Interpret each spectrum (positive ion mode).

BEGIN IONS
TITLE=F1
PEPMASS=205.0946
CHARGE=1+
115.055 9 C9H7+ loss of C2H6N2O2
117.057 12
118.065 31 C8H8N+ from *c1c[nH]c2ccccc12
119.067 5
130.065 7 C9H8N+ indolylmethyl (quinolinium)
132.079 14
142.065 7 C10H8N+ loss of CH5NO2
143.074 18
144.080 42 C10H10N+ loss of CH3NO2
146.059 100 C9H8NO+ loss of C2H5NO
147.062 13
159.091 21 C10H11N2+ tryptophan immonium
160.092 7
170.059 16 C11H8NO+ loss of H2O + NH3
174.967 5
188.068 55
189.071 9
END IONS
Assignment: Tryptophan, NC(Cc1c[nH]c2ccccc12)C(=O)O; C11H12N2O2, [M+H]+. No standard was run. Confidence 0.91. Elutes at 0.9 min.
Possible structures for C11H12N2O2 [M+H]+ (probability): Tryptophan, NC(Cc1c[nH]c2ccccc12)C(=O)O, p=0.91; something else, p=0.09

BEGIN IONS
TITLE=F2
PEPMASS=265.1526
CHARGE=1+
108.082 3
117.033 10 C8H5O+
121.029 12
126.090 3
145.028 57 C9H5O2+
146.031 6
149.058 11 C9H9O2+ from *C=Cc1ccc(O)c(OC)c1
177.052 100
178.057 13
248.125 4
END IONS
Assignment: Level 2: Feruloylputrescine | C14H20N2O3 | [M+H]+ | COc1cc(C=CC(=O)NCCCCN)ccc1O. Elutes at 1.2 min.

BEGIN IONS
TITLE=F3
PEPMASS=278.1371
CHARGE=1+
91.055 6 C7H7+
92.059 2
93.071 7 C7H9+
94.075 1
95.076 1
110.097 21 C7H12N+
111.099 2
126.091 1
151.038 30 C8H7O3+
152.042 4
169.047 1
177.051 1
221.077 1
233.131 2
263.113 1
278.137 100 precursor
END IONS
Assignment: [M+H]+ of C15H19NO4. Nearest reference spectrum Convolidine, COc1cc(C(=O)OC2CC3CCC(C2)N3)ccc1O; the fit is partial, so an isomer is as likely. Elutes at 2.2 min.

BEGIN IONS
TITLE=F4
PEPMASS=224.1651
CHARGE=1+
91.056 8
93.071 11 C7H9+
96.081 3 C6H10N+
124.113 100
125.115 13
137.095 2
140.106 10
224.163 57 precursor
END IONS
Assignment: C13H21NO2, [M+H]+: Tropigline or an isomer (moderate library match). C1CC2CC(OC(=O)C(C)=CC)CC1N2C. Elutes at 2.9 min.

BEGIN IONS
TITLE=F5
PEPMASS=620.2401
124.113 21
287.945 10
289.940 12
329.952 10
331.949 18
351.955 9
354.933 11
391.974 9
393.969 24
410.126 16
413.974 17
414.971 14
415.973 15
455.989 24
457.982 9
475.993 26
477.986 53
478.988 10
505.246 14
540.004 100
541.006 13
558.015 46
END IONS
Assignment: Unassigned. Elutes at 3.9 min.

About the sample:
Sample origin: Capsicum annuum
MS platform: maXis
Preparation in this study: Tissue extracted in 2:2:1 ethyl acetate:methanol:water with bead beating, dried, resuspended in 9:1 methanol:water; C18 Kinetex UHPLC, water/acetonitrile formic acid gradient, Bruker maXis QTOF ESI positive DDA.
Material: stem
Method: maXis QTOF, C18, positive mode
Project: 3D Nightshade MaXis
Tags: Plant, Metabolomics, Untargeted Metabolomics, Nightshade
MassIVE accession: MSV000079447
